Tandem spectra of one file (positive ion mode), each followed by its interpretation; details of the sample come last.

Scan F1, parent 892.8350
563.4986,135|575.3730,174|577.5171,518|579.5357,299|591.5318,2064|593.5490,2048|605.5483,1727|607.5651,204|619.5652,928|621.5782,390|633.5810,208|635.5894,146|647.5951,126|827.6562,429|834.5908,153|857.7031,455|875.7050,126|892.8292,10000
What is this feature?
Fragments: 621.5782 C40H77O4+, 619.5652 C40H75O4+, 605.5483 C39H73O4+, 593.5490 C38H73O4+, 591.5318 C38H71O4+, 577.5171 C37H69O4+. triacylglycerol; TG 53:1; C56H106O6; [M+NH4]+. tR 11.0 min.

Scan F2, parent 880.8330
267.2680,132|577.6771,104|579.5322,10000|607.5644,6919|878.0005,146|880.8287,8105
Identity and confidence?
Fragment formulas: 607.5644 C39H75O4+, 579.5322 C37H71O4+. [M+NH4]+ of TG 52:0, C55H106O6 (rule-based lipid annotation). tR 11.1 min.

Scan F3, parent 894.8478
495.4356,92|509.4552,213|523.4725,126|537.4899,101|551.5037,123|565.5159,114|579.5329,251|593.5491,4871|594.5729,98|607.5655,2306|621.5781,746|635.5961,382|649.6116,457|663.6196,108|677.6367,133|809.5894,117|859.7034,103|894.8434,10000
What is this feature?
Fragment formulas: 649.6116 C42H81O4+, 635.5961 C41H79O4+, 621.5781 C40H77O4+, 607.5655 C39H75O4+, 593.5491 C38H73O4+, 579.5329 C37H71O4+. Lipid: TG 53:0 (C56H108O6, [M+NH4]+). tR 11.2 min.

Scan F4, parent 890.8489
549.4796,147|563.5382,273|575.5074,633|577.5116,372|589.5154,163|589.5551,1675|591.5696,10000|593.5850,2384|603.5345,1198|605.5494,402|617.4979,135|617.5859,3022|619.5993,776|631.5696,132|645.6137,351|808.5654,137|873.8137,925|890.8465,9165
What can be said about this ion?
Best ion formula, uncertain: C57H112NO5+. tR 11.3 min.

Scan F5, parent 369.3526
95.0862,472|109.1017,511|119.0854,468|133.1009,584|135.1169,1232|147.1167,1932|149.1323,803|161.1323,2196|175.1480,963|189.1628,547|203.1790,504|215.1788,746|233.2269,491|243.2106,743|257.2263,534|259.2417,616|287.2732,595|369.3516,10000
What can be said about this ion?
Fragment formulas: 161.1323 C12H17+, 147.1167 C11H15+. Composition C27H45+; not identified further. Estimated probability 1.00. tR 11.0 min.

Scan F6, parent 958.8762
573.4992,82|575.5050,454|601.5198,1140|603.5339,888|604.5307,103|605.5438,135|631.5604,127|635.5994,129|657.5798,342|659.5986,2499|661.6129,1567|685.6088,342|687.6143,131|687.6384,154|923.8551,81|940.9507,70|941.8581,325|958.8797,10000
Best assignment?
Main product ions: 685.6088 C45H81O4+, 661.6129 C43H81O4+, 659.5986 C43H79O4+, 603.5339 C39H71O4+, 601.5198 C39H69O4+, 575.5050 C37H67O4+. triacylglycerol; TG 58:3; C61H112O6; [M+NH4]+. tR 11.2 min.

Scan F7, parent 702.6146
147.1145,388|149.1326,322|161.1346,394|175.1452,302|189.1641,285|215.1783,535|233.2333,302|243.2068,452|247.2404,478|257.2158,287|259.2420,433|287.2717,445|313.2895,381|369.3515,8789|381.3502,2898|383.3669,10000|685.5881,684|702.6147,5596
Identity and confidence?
Fragment formulas: 383.3669 C28H47+, 381.3502 C28H45+, 369.3515 C27H45+. cholesteryl ester; CE 21:5; C48H76O2; [M+NH4]+. tR 10.6 min.

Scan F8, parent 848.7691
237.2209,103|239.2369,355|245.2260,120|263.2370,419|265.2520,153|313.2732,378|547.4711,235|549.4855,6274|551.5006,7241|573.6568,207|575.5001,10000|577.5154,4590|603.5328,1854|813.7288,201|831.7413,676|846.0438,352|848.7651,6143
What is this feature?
Fragments: 577.5154 C37H69O4+, 575.5001 C37H67O4+, 551.5006 C35H67O4+, 549.4855 C35H65O4+. Lipid: TG 50:2 (C53H98O6, [M+NH4]+). tR 10.4 min.

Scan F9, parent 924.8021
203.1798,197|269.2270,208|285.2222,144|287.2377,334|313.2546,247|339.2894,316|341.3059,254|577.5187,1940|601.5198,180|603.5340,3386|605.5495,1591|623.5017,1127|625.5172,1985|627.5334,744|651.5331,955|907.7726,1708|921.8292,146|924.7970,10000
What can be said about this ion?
Fragments: 625.5172 C41H69O4+, 603.5340 C39H71O4+, 577.5187 C37H69O4+. Lipid: TG 56:6 (C59H102O6, [M+NH4]+). Sum composition; the individual chains are not resolved. tR 10.5 min.

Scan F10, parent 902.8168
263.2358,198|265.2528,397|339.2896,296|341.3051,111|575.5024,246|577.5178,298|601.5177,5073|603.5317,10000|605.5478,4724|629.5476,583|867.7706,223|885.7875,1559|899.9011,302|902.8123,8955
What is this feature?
Fragments: 605.5478 C39H73O4+, 603.5317 C39H71O4+, 601.5177 C39H69O4+. [M+NH4]+ of TG 54:3, C57H104O6 (rule-based lipid annotation). tR 10.7 min.

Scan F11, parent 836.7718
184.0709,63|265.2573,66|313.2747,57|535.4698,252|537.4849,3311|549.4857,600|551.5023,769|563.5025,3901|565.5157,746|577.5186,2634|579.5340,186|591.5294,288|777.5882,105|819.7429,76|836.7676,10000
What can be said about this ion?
Assigned ions: 577.5186 C37H69O4+, 563.5025 C36H67O4+, 551.5023 C35H67O4+, 537.4849 C34H65O4+. Level 3: TG 49:1 | C52H98O6 | [M+NH4]+. tR 10.5 min.

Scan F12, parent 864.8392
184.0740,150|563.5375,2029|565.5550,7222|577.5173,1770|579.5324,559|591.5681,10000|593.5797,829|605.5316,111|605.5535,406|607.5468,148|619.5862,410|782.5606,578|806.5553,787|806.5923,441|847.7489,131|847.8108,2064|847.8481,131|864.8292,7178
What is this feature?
Fragments: 847.8108 C55H107O5+, 591.5681 C39H75O3+, 565.5550 C37H73O3+. Best ion formula, uncertain: C55H110NO5+. tR 11.3 min.

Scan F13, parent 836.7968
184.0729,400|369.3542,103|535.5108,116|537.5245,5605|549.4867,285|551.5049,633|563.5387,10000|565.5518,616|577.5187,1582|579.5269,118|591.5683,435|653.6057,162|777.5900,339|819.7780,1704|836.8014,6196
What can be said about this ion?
Peaks explained: 563.5387 C37H71O3+, 537.5245 C35H69O3+. Best ion formula, uncertain: C53H106NO5+. tR 11.0 min.

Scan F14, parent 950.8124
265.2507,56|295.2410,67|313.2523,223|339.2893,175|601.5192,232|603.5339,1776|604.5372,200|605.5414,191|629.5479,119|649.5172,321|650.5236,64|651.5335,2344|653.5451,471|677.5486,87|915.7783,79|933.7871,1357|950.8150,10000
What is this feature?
Fragment formulas: 651.5335 C43H71O4+, 603.5339 C39H71O4+. Level 3: TG 58:7 | C61H104O6 | [M+NH4]+. tR 10.4 min.

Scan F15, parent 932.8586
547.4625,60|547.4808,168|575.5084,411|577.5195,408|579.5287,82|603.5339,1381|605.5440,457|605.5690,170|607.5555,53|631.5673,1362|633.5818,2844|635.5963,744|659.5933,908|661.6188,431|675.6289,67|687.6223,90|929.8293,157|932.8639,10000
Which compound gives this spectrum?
Main product ions: 633.5818 C41H77O4+, 603.5339 C39H71O4+. Level 3: TG 56:2 | C59H110O6 | [M+NH4]+. Only the total of carbons and double bonds is known. tR 11.2 min.

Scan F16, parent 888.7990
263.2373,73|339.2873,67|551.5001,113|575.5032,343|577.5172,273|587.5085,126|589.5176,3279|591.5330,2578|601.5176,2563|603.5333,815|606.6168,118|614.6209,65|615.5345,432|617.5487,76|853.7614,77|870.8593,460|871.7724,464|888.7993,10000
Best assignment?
Main product ions: 603.5333 C39H71O4+, 601.5176 C39H69O4+, 591.5330 C38H71O4+, 589.5176 C38H69O4+. [M+NH4]+ of TG 53:3, C56H102O6 (rule-based lipid annotation). tR 10.6 min.

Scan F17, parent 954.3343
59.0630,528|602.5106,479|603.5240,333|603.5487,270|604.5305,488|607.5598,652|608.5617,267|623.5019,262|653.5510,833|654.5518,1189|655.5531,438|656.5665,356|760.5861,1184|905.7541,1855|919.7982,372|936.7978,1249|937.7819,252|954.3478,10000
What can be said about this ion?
Not annotated. tR 10.6 min.

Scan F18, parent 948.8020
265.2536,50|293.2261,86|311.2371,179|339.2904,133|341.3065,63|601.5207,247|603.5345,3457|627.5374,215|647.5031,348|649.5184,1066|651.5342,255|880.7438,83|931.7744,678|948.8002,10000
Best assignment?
Main product ions: 649.5184 C43H69O4+, 603.5345 C39H71O4+. Level 3: TG 58:8 | C61H102O6 | [M+NH4]+. tR 10.4 min.

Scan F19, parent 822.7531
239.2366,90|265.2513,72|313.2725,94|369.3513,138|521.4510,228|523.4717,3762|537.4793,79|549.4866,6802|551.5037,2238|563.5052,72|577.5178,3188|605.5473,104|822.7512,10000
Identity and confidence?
Peaks explained: 549.4866 C35H65O4+, 523.4717 C33H63O4+. Lipid: TG 48:1 (C51H96O6, [M+NH4]+). tR 10.4 min.

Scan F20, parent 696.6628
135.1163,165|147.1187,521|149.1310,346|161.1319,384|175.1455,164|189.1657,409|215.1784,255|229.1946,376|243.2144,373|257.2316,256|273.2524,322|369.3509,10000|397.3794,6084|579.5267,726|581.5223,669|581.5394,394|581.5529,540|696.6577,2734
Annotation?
Peaks explained: 369.3509 C27H45+, 189.1657 C14H21+. cholesteryl ester; CE 20:1; C47H82O2; [M+NH4]+. Double-bond position and branching are not determined. tR 11.3 min.

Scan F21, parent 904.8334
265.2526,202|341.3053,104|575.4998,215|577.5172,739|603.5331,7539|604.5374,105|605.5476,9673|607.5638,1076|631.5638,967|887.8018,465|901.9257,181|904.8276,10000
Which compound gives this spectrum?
Peaks explained: 887.8018 C57H107O6+, 631.5638 C41H75O4+, 607.5638 C39H75O4+, 605.5476 C39H73O4+, 603.5331 C39H71O4+, 577.5172 C37H69O4+. [M+NH4]+ of TG 54:2, C57H106O6 (rule-based lipid annotation). tR 10.9 min.

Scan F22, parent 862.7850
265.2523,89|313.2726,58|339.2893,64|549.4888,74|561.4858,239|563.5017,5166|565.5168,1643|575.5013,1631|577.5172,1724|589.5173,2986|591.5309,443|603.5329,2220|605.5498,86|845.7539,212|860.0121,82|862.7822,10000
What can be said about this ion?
Level 3: TG 51:2 | C54H100O6 | [M+NH4]+. tR 10.6 min.

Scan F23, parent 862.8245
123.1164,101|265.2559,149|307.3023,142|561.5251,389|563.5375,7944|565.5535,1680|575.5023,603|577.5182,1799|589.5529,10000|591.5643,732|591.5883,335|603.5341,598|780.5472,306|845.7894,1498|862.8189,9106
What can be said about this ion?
Fragment formulas: 589.5529 C39H73O3+, 577.5182 C37H69O4+, 563.5375 C37H71O3+. [M+NH4]+ of TG O-52:2, C55H104O5; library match, given at the level the spectrum supports. Only the total of carbons and double bonds is known. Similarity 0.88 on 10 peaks. tR 11.1 min.

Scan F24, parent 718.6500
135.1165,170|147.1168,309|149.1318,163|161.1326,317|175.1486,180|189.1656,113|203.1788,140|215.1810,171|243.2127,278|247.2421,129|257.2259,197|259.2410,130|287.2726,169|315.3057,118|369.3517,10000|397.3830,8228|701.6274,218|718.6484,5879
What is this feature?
Assigned ions: 397.3830 C29H49+, 369.3517 C27H45+. Lipid: CE 22:4 (C49H80O2, [M+NH4]+). tR 10.9 min.

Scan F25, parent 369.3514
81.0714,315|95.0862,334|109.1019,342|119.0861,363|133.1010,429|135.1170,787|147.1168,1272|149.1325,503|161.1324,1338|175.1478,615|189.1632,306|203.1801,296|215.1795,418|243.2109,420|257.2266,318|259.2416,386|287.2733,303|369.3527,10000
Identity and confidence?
Composition C27H45+; not identified further. Class: Steroids and steroid derivatives. Estimated probability 1.00. tR 10.7 min.

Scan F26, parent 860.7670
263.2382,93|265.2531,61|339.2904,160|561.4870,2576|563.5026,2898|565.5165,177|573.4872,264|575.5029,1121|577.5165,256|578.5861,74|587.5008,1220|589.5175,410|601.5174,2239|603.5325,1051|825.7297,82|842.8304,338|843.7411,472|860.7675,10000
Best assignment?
Fragment formulas: 601.5174 C39H69O4+, 587.5008 C38H67O4+, 563.5026 C36H67O4+, 561.4870 C36H65O4+. Lipid: TG 51:3 (C54H98O6, [M+NH4]+). tR 10.4 min.

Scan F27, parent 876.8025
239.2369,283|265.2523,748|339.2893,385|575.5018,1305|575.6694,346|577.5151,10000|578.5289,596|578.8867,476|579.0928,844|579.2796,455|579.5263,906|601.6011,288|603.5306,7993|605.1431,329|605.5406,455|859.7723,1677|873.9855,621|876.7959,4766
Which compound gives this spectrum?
Peaks explained: 859.7723 C55H103O6+, 603.5306 C39H71O4+, 577.5151 C37H69O4+. [M+NH4]+ of TG 52:2, C55H102O6 (rule-based lipid annotation). Sum composition; the individual chains are not resolved. tR 10.6 min.

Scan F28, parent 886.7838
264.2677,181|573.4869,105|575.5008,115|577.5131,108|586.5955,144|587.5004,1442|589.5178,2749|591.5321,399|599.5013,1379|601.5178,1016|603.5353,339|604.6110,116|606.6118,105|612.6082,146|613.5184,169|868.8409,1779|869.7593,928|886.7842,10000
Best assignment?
Lipid: TG 53:4 (C56H100O6, [M+NH4]+). tR 10.4 min.

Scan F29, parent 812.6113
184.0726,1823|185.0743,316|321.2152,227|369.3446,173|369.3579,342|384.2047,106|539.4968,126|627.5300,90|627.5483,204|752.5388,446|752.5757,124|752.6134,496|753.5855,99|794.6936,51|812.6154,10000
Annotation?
Peaks explained: 753.5855 C44H82O7P+, 184.0726 C5H15NO4P+. Level 3: PC 38:3 | C46H86NO8P | [M+H]+. tR 11.1 min.

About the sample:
Species: Homo sapiens
Run details: method: positive mode QTOF; material: fasted plasma; clinical group: bipolar disorder (type I)
Title: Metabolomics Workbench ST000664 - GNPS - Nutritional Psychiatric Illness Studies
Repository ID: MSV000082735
